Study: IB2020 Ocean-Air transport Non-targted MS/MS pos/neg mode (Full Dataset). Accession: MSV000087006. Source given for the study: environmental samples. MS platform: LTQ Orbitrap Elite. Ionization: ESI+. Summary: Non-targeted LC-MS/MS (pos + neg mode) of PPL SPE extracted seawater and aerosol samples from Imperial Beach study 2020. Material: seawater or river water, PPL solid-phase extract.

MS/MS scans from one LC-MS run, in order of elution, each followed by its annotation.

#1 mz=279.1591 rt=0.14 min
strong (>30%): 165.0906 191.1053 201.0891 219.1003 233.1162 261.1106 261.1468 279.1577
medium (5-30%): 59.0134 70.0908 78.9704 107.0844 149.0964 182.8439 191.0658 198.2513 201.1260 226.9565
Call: The ion is C16H23O4+. (p = 0.99).
Structure candidates for C16H22O4 [M+H]+, most likely first: alpha-Cehc, Cc1c(C)c2c(c(C)c1O)CCC(C)(CCC(=O)O)O2, p=14%; Cc1c(C)c2c(c(C)c1O)CC(CC(=O)O)C(C)(C)O2, p=6%; COc1c2c(c(C(C)(C)O)c3c1OCCC3)OCCC2, p=4%; something else, p=76%
Peak assignments: m/z 59.0134 C2H3O2+; m/z 107.0844 C8H11+ (loss of C8H12O4); m/z 165.0906 C10H13O2+ (loss of C6H10O2); m/z 191.1053 C12H15O2+ (loss of C4H8O2); m/z 201.0891 C13H13O2+ (loss of C3H10O2); m/z 201.1260 C14H17O+ (loss of C2H6O3); m/z 219.1003 C13H15O3+ (loss of C3H8O); m/z 233.1162 C14H17O3+ (loss of C2H6O); m/z 261.1468 C16H21O3+ (loss of H2O); m/z 279.1577 precursor

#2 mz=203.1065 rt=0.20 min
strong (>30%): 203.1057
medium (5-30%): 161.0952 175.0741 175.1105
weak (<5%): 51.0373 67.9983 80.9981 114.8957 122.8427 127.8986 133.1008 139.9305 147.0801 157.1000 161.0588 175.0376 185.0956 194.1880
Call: The ion is C13H15O2+. (p = 1.00).
Peak assignments: m/z 133.1008 C10H13+ (loss of C3H2O2); m/z 147.0801 C10H11O+ (loss of C3H4O); m/z 157.1000 C12H13+ (loss of CH2O2); m/z 161.0588 C10H9O2+ (loss of C3H6); m/z 161.0952 C11H13O+ (loss of C2H2O); m/z 175.0741 C11H11O2+ (loss of C2H4); m/z 175.1105 C12H15O+ (loss of CO); m/z 185.0956 C13H13O+ (loss of H2O); m/z 203.1057 precursor

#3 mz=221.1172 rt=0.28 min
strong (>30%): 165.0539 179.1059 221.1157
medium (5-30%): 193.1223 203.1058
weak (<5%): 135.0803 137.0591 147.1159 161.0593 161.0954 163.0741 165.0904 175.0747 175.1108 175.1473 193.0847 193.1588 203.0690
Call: The ion is C13H17O3+. (p = 1.00).
Peak assignments: m/z 135.0803 C9H11O+ (loss of C4H6O2); m/z 137.0591 C8H9O2+ (loss of C5H8O); m/z 147.1159 C11H15+ (loss of C2H2O3); m/z 161.0593 C10H9O2+ (loss of C3H8O); m/z 161.0954 C11H13O+ (loss of C2H4O2); m/z 163.0741 C10H11O2+ (loss of C3H6O); m/z 165.0539 C9H9O3+ (loss of C4H8); m/z 165.0904 C10H13O2+ (loss of C3H4O); m/z 175.0747 C11H11O2+ (loss of C2H6O); m/z 175.1108 C12H15O+ (loss of CH2O2); m/z 179.1059 C11H15O2+ (loss of C2H2O); m/z 193.0847 C11H13O3+ (loss of C2H4); m/z 193.1223 C12H17O2+ (loss of CO); m/z 203.1058 C13H15O2+ (loss of H2O); m/z 221.1157 precursor

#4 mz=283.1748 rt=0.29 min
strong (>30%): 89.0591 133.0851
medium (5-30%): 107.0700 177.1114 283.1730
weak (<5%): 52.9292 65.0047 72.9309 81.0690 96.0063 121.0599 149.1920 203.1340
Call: The ion is C12H27O7+. Likely class: Organooxygen compounds. May be an in-source fragment. (p = 1.00).
Peak assignments: m/z 89.0591 C4H9O2+ (loss of C8H18O5); m/z 107.0700 C4H11O3+ (loss of C8H16O4); m/z 133.0851 C6H13O3+ (loss of C6H14O4); m/z 177.1114 C8H17O4+ (loss of C4H10O3); m/z 283.1730 precursor

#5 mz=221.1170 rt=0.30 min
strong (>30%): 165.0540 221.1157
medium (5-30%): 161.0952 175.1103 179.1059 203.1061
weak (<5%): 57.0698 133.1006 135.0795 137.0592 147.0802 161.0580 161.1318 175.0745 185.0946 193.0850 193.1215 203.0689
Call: The ion is C13H17O3+. (p = 1.00).
Peak assignments: m/z 57.0698 C4H9+ (loss of C9H8O3); m/z 133.1006 C10H13+ (loss of C3H4O3); m/z 135.0795 C9H11O+ (loss of C4H6O2); m/z 137.0592 C8H9O2+ (loss of C5H8O); m/z 147.0802 C10H11O+ (loss of C3H6O2); m/z 161.0580 C10H9O2+ (loss of C3H8O); m/z 161.0952 C11H13O+ (loss of C2H4O2); m/z 165.0540 C9H9O3+ (loss of C4H8); m/z 175.0745 C11H11O2+ (loss of C2H6O); m/z 175.1103 C12H15O+ (loss of CH2O2); m/z 179.1059 C11H15O2+ (loss of C2H2O); m/z 185.0946 C13H13O+ (loss of 2 H2O); m/z 193.0850 C11H13O3+ (loss of C2H4); m/z 193.1215 C12H17O2+ (loss of CO); m/z 203.1061 C13H15O2+ (loss of H2O); m/z 221.1157 precursor

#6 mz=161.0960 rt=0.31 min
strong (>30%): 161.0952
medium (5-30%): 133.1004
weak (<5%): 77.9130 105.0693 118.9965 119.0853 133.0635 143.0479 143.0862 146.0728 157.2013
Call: The ion is C11H13O+. (p = 1.00).
Peak assignments: m/z 105.0693 C8H9+ (loss of C3H4O); m/z 119.0853 C9H11+ (loss of C2H2O); m/z 133.0635 C9H9O+ (loss of C2H4); m/z 133.1004 C10H13+ (loss of CO); m/z 161.0952 precursor

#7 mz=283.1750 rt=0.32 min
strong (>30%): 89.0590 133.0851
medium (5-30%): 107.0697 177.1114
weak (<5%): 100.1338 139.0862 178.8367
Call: The ion is C12H27O7+. Likely class: Organooxygen compounds. May be an in-source fragment. (p = 1.00).
Peak assignments: m/z 89.0590 C4H9O2+ (loss of C8H18O5); m/z 107.0697 C4H11O3+ (loss of C8H16O4); m/z 133.0851 C6H13O3+ (loss of C6H14O4); m/z 177.1114 C8H17O4+ (loss of C4H10O3)

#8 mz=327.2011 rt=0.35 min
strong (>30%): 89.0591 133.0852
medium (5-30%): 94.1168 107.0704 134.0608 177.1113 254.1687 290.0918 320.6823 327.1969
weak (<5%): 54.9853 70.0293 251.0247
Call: heptaethylene glycol, OCCOCCOCCOCCOCCOCCOCCO or a close isomer (C14H30O8, [M+H]+). Likely class: Organooxygen compounds. (p = 0.91).
Structure candidates for C14H30O8 [M+H]+, most likely first: heptaethylene glycol, OCCOCCOCCOCCOCCOCCOCCO, p=47%; something else, p=53%
Peak assignments: m/z 89.0591 C4H9O2+; m/z 107.0704 C4H11O3+; m/z 133.0852 C6H13O3+ (loss of C8H18O5); m/z 177.1113 C8H17O4+ (loss of C6H14O4); m/z 327.1969 precursor

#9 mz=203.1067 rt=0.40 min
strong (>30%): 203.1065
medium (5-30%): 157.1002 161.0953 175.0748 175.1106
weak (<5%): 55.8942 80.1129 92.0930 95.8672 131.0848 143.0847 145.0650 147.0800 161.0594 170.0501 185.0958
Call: The ion is C13H15O2+. (p = 1.00).
Peak assignments: m/z 131.0848 C10H11+ (loss of C3H4O2); m/z 143.0847 C11H11+ (loss of C2H4O2); m/z 145.0650 C10H9O+ (loss of C3H6O); m/z 147.0800 C10H11O+ (loss of C3H4O); m/z 157.1002 C12H13+ (loss of CH2O2); m/z 161.0594 C10H9O2+ (loss of C3H6); m/z 161.0953 C11H13O+ (loss of C2H2O); m/z 175.0748 C11H11O2+ (loss of C2H4); m/z 175.1106 C12H15O+ (loss of CO); m/z 185.0958 C13H13O+ (loss of H2O); m/z 203.1065 precursor

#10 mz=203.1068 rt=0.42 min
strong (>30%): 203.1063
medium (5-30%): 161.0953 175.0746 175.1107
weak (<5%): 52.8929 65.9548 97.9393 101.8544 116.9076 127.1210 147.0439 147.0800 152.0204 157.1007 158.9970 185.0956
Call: The ion is C13H15O2+. (p = 1.00).
Peak assignments: m/z 147.0439 C9H7O2+ (loss of C4H8); m/z 147.0800 C10H11O+ (loss of C3H4O); m/z 157.1007 C12H13+ (loss of CH2O2); m/z 161.0953 C11H13O+ (loss of C2H2O); m/z 175.0746 C11H11O2+ (loss of C2H4); m/z 175.1107 C12H15O+ (loss of CO); m/z 185.0956 C13H13O+ (loss of H2O); m/z 203.1063 precursor

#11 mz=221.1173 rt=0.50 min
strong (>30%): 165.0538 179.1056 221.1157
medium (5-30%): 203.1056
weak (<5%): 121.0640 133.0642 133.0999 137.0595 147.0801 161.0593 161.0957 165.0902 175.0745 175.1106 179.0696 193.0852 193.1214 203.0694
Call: The ion is C13H17O3+. (p = 1.00).
Peak assignments: m/z 121.0640 C8H9O+ (loss of C5H8O2); m/z 133.0642 C9H9O+ (loss of C4H8O2); m/z 133.0999 C10H13+ (loss of C3H4O3); m/z 137.0595 C8H9O2+ (loss of C5H8O); m/z 147.0801 C10H11O+ (loss of C3H6O2); m/z 161.0593 C10H9O2+ (loss of C3H8O); m/z 161.0957 C11H13O+ (loss of C2H4O2); m/z 165.0538 C9H9O3+ (loss of C4H8); m/z 165.0902 C10H13O2+ (loss of C3H4O); m/z 175.0745 C11H11O2+ (loss of C2H6O); m/z 175.1106 C12H15O+ (loss of CH2O2); m/z 179.0696 C10H11O3+ (loss of C3H6); m/z 179.1056 C11H15O2+ (loss of C2H2O); m/z 193.0852 C11H13O3+ (loss of C2H4); m/z 193.1214 C12H17O2+ (loss of CO); m/z 203.1056 C13H15O2+ (loss of H2O); m/z 221.1157 precursor

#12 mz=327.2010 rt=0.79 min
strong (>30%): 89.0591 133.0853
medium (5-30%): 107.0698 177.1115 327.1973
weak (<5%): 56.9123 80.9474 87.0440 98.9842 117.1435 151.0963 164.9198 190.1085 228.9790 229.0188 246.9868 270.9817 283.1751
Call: heptaethylene glycol, OCCOCCOCCOCCOCCOCCOCCO or a close isomer (C14H30O8, [M+H]+). Likely class: Organooxygen compounds. (p = 0.94).
Structure candidates for C14H30O8 [M+H]+, most likely first: heptaethylene glycol, OCCOCCOCCOCCOCCOCCOCCO, p=48%; something else, p=52%
Peak assignments: m/z 89.0591 C4H9O2+; m/z 107.0698 C4H11O3+; m/z 133.0853 C6H13O3+ (loss of C8H18O5); m/z 177.1115 C8H17O4+ (loss of C6H14O4); m/z 327.1973 precursor

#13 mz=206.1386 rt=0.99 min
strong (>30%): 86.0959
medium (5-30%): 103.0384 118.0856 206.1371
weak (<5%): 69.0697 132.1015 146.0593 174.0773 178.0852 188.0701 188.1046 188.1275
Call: The ion is C9H20NO4+. Likely class: Carboxylic acids and derivatives. (p = 1.00).
Peak assignments: m/z 86.0959 C5H12N+ (loss of C4H8O4); m/z 103.0384 C4H7O3+ (loss of C5H13NO); m/z 118.0856 C5H12NO2+ (loss of C4H8O2); m/z 206.1371 precursor

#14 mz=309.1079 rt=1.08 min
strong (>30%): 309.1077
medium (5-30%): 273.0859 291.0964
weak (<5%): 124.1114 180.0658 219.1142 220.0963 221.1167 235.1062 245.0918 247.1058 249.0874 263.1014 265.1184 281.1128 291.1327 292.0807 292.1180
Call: The ion is C14H17N2O6+. (p = 1.00).
Structure candidates, most likely first: Indicaxanthin, O=C([O-])C1=CC(=CC=[N+]2CCCC2C(=O)O)CC(C(=O)O)N1 as [M+H]+, p=21%; O=C(O)C1=NC(C(=O)O)CC(C=CNC(CCCO)C(=O)O)=C1 as [M+H-H2O]+, p=4%; something else, p=75%
Peak assignments: m/z 124.1114 C8H14N+ (loss of C6H3NO6); m/z 247.1058 C13H15N2O3+ (loss of CH2O3); m/z 263.1014 C13H15N2O4+ (loss of CH2O2); m/z 273.0859 C14H13N2O4+ (loss of 2 H2O); m/z 281.1128 C13H17N2O5+ (loss of CO); m/z 291.0964 C14H15N2O5+ (loss of H2O); m/z 292.0807 C14H14NO6+ (loss of NH3); m/z 309.1077 precursor

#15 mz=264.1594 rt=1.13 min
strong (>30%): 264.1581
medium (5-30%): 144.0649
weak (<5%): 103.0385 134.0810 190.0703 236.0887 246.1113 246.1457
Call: The ion is C15H22NO3+. (p = 0.94).
Peak assignments: m/z 134.0810 C5H12NO3+ (loss of C10H10); m/z 144.0649 C6H10NO3+ (loss of C9H12); m/z 264.1581 precursor

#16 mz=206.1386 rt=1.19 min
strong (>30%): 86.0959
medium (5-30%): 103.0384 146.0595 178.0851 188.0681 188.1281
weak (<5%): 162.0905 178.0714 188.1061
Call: Likely formula C9H19NO4 ([M+H]+, ion C9H20NO4+). Likely class: Carboxylic acids and derivatives. (p = 0.96).
Structure candidates for C9H19NO4 [M+H]+, most likely first: 2,3-dihydroxypropyl (2S)-2-amino-4-methylpentanoate, CC(C)CC(N)C(=O)OCC(O)CO (in silico), p=7%; CCC(C)C(N)C(=O)OCC(O)CO (in silico), p=6%; something else, p=87%
Peak assignments: m/z 86.0959 C5H12N+ (loss of C4H8O4); m/z 103.0384 C4H7O3+ (loss of C5H13NO); m/z 188.1281 C9H18NO3+ (loss of H2O)

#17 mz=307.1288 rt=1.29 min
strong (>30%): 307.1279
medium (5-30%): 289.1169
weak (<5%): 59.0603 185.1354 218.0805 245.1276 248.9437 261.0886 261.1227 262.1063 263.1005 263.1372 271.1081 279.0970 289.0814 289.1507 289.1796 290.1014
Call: The ion is C15H19N2O5+. (p = 0.99).
Peak assignments: m/z 59.0603 C2H7N2+; m/z 218.0805 C12H12NO3+ (loss of C3H7NO2); m/z 245.1276 C14H17N2O2+ (loss of CH2O3); m/z 261.1227 C14H17N2O3+ (loss of CH2O2); m/z 262.1063 C14H16NO4+ (loss of CH3NO); m/z 263.1005 C13H15N2O4+ (loss of C2H4O); m/z 263.1372 C14H19N2O3+ (loss of CO2); m/z 279.0970 C13H15N2O5+ (loss of C2H4); m/z 289.1169 C15H17N2O4+ (loss of H2O); m/z 290.1014 C15H16NO5+ (loss of NH3); m/z 307.1279 precursor

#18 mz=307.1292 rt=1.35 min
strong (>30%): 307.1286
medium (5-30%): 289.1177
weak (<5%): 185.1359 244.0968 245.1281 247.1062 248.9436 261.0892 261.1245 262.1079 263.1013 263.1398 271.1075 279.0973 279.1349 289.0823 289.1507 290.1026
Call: The ion is C15H19N2O5+. (p = 0.99).
Peak assignments: m/z 245.1281 C14H17N2O2+ (loss of CH2O3); m/z 247.1062 C13H15N2O3+ (loss of C2H4O2); m/z 263.1013 C13H15N2O4+ (loss of C2H4O); m/z 289.1177 C15H17N2O4+ (loss of H2O); m/z 307.1286 precursor

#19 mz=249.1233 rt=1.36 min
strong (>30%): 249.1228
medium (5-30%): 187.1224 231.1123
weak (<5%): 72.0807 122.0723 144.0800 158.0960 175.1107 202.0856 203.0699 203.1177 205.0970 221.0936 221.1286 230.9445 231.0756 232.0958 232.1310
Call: The ion is C13H17N2O3+. (p = 1.00).
Peak assignments: m/z 72.0807 C4H10N+ (loss of C9H7NO3); m/z 144.0800 C10H10N+ (loss of C3H7NO3); m/z 158.0960 C11H12N+ (loss of C2H5NO3); m/z 187.1224 C12H15N2+ (loss of CH2O3); m/z 202.0856 C12H12NO2+ (loss of CH5NO); m/z 203.0699 C12H11O3+ (loss of CH6N2); m/z 203.1177 C12H15N2O+ (loss of CH2O2); m/z 205.0970 C11H13N2O2+ (loss of C2H4O); m/z 231.1123 C13H15N2O2+ (loss of H2O); m/z 232.0958 C13H14NO3+ (loss of NH3); m/z 249.1228 precursor

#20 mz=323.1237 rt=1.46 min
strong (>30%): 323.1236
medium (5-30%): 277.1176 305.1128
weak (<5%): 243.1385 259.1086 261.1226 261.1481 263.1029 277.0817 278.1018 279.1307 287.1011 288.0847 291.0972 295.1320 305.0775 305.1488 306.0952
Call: The ion is C15H19N2O6+. (p = 0.99).
Peak assignments: m/z 261.1226 C14H17N2O3+ (loss of CH2O3); m/z 277.1176 C14H17N2O4+ (loss of CH2O2); m/z 278.1018 C14H16NO5+ (loss of CH3NO); m/z 287.1011 C15H15N2O4+ (loss of 2 H2O); m/z 288.0847 C15H14NO5+ (loss of H2O + NH3); m/z 291.0972 C14H15N2O5+ (loss of CH4O); m/z 305.1128 C15H17N2O5+ (loss of H2O); m/z 306.0952 C15H16NO6+ (loss of NH3); m/z 323.1236 precursor

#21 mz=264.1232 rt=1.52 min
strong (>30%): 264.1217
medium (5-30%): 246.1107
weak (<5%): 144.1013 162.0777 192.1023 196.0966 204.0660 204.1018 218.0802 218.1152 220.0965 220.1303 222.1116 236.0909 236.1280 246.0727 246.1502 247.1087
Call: The ion is C14H18NO4+. (p = 1.00).
Peak assignments: m/z 144.1013 C7H14NO2+ (loss of C7H4O2); m/z 196.0966 C10H14NO3+ (loss of C4H4O); m/z 204.1018 C12H14NO2+ (loss of C2H4O2); m/z 218.0802 C12H12NO3+ (loss of C2H6O); m/z 220.0965 C12H14NO3+ (loss of C2H4O); m/z 222.1116 C12H16NO3+ (loss of C2H2O); m/z 236.0909 C12H14NO4+ (loss of C2H4); m/z 246.1107 C14H16NO3+ (loss of H2O); m/z 264.1217 precursor

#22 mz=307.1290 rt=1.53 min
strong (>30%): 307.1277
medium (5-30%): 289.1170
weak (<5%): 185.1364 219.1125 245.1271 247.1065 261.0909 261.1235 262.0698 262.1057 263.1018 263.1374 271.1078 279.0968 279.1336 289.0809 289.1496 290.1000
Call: The ion is C15H19N2O5+. (p = 0.99).
Peak assignments: m/z 219.1125 C12H15N2O2+ (loss of C3H4O3); m/z 245.1271 C14H17N2O2+ (loss of CH2O3); m/z 247.1065 C13H15N2O3+ (loss of C2H4O2); m/z 262.0698 C13H12NO5+ (loss of C2H7N); m/z 262.1057 C14H16NO4+ (loss of CH3NO); m/z 263.1018 C13H15N2O4+ (loss of C2H4O); m/z 263.1374 C14H19N2O3+ (loss of CO2); m/z 279.0968 C13H15N2O5+ (loss of C2H4); m/z 279.1336 C14H19N2O4+ (loss of CO); m/z 289.1170 C15H17N2O4+ (loss of H2O); m/z 290.1000 C15H16NO5+ (loss of NH3); m/z 307.1277 precursor

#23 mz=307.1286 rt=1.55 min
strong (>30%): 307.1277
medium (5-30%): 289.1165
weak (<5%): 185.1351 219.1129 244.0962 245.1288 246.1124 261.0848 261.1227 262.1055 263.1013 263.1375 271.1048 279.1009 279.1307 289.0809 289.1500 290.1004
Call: The ion is C15H19N2O5+. (p = 0.99).
Peak assignments: m/z 244.0962 C14H14NO3+ (loss of CH5NO2); m/z 261.0848 C13H13N2O4+ (loss of C2H6O); m/z 261.1227 C14H17N2O3+ (loss of CH2O2); m/z 262.1055 C14H16NO4+ (loss of CH3NO); m/z 263.1013 C13H15N2O4+ (loss of C2H4O); m/z 263.1375 C14H19N2O3+ (loss of CO2); m/z 289.1165 C15H17N2O4+ (loss of H2O); m/z 290.1004 C15H16NO5+ (loss of NH3); m/z 307.1277 precursor

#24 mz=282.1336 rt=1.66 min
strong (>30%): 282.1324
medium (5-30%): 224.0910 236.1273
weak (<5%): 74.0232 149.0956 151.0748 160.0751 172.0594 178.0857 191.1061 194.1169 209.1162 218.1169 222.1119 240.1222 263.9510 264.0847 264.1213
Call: Likely formula C14H19NO5 ([M+H]+, ion C14H20NO5+). Likely class: Carboxylic acids and derivatives. (p = 0.97).
Peak assignments: m/z 74.0232 C2H4NO2+; m/z 149.0956 C10H13O+ (loss of C4H7NO4); m/z 151.0748 C9H11O2+ (loss of C5H9NO3); m/z 160.0751 C10H10NO+ (loss of C4H10O4); m/z 178.0857 C10H12NO2+ (loss of C4H8O3); m/z 191.1061 C12H15O2+ (loss of C2H5NO3); m/z 194.1169 C11H16NO2+ (loss of C3H4O3); m/z 218.1169 C13H16NO2+ (loss of CH2O2 + H2O); m/z 222.1119 C12H16NO3+ (loss of C2H4O2); m/z 224.0910 C11H14NO4+ (loss of C3H6O); m/z 236.1273 C13H18NO3+ (loss of CH2O2); m/z 240.1222 C12H18NO4+ (loss of C2H2O); m/z 264.1213 C14H18NO4+ (loss of H2O); m/z 282.1324 precursor

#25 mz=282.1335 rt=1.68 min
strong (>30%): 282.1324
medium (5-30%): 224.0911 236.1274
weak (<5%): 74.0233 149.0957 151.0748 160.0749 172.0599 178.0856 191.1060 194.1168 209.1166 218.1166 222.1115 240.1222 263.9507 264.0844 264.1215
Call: Likely formula C14H19NO5 ([M+H]+, ion C14H20NO5+). Likely class: Carboxylic acids and derivatives. (p = 0.97).
Peak assignments: m/z 74.0233 C2H4NO2+; m/z 149.0957 C10H13O+ (loss of C4H7NO4); m/z 151.0748 C9H11O2+ (loss of C5H9NO3); m/z 178.0856 C10H12NO2+ (loss of C4H8O3); m/z 191.1060 C12H15O2+ (loss of C2H5NO3); m/z 194.1168 C11H16NO2+ (loss of C3H4O3); m/z 209.1166 C12H17O3+ (loss of C2H3NO2); m/z 218.1166 C13H16NO2+ (loss of CH2O2 + H2O); m/z 222.1115 C12H16NO3+ (loss of C2H4O2); m/z 224.0911 C11H14NO4+ (loss of C3H6O); m/z 236.1274 C13H18NO3+ (loss of CH2O2); m/z 240.1222 C12H18NO4+ (loss of C2H2O); m/z 264.1215 C14H18NO4+ (loss of H2O); m/z 282.1324 precursor

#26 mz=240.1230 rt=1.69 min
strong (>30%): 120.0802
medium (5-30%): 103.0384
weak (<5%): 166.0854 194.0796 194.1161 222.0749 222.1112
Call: The ion is C12H18NO4+. (p = 0.99).
Peak assignments: m/z 103.0384 C4H7O3+ (loss of C8H11NO); m/z 120.0802 C8H10N+ (loss of C4H8O4); m/z 222.1112 C12H16NO3+ (loss of H2O)

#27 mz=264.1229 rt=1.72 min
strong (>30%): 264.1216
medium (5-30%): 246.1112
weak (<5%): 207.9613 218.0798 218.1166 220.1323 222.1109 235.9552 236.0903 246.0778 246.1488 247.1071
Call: Likely formula C14H17NO4 ([M+H]+, ion C14H18NO4+). (p = 0.71).
Peak assignments: m/z 218.0798 C12H12NO3+ (loss of C2H6O); m/z 218.1166 C13H16NO2+ (loss of CH2O2); m/z 220.1323 C13H18NO2+ (loss of CO2); m/z 222.1109 C12H16NO3+ (loss of C2H2O); m/z 236.0903 C12H14NO4+ (loss of C2H4); m/z 246.1112 C14H16NO3+ (loss of H2O); m/z 264.1216 precursor

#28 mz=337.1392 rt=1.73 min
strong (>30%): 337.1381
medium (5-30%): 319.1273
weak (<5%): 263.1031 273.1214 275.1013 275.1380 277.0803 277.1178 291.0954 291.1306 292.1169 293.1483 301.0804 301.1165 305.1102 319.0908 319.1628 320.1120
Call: Best ion formula, uncertain: C16H21N2O6+. (p = 0.85).
Peak assignments: m/z 273.1214 C15H17N2O3+ (loss of CH2O2 + H2O); m/z 275.1013 C14H15N2O4+ (loss of C2H6O2); m/z 275.1380 C15H19N2O3+ (loss of CH2O3); m/z 277.0803 C13H13N2O5+ (loss of C3H8O); m/z 277.1178 C14H17N2O4+ (loss of C2H4O2); m/z 291.0954 C14H15N2O5+ (loss of C2H6O); m/z 292.1169 C15H18NO5+ (loss of CH3NO); m/z 293.1483 C15H21N2O4+ (loss of CO2); m/z 301.1165 C16H17N2O4+ (loss of 2 H2O); m/z 319.1273 C16H19N2O5+ (loss of H2O); m/z 320.1120 C16H18NO6+ (loss of NH3); m/z 337.1381 precursor

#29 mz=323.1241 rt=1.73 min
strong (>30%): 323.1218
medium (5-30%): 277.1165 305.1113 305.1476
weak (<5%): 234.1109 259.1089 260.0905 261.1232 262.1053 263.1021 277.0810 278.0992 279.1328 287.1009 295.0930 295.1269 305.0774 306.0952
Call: The ion is C15H19N2O6+. (p = 0.99).
Peak assignments: m/z 234.1109 C13H16NO3+ (loss of C2H3NO3); m/z 260.0905 C14H14NO4+ (loss of CH5NO2); m/z 262.1053 C14H16NO4+ (loss of CH3NO2); m/z 263.1021 C13H15N2O4+ (loss of C2H4O2); m/z 277.0810 C13H13N2O5+ (loss of C2H6O); m/z 277.1165 C14H17N2O4+ (loss of CH2O2); m/z 279.1328 C14H19N2O4+ (loss of CO2); m/z 287.1009 C15H15N2O4+ (loss of 2 H2O); m/z 295.1269 C14H19N2O5+ (loss of CO); m/z 305.1113 C15H17N2O5+ (loss of H2O); m/z 306.0952 C15H16NO6+ (loss of NH3); m/z 323.1218 precursor
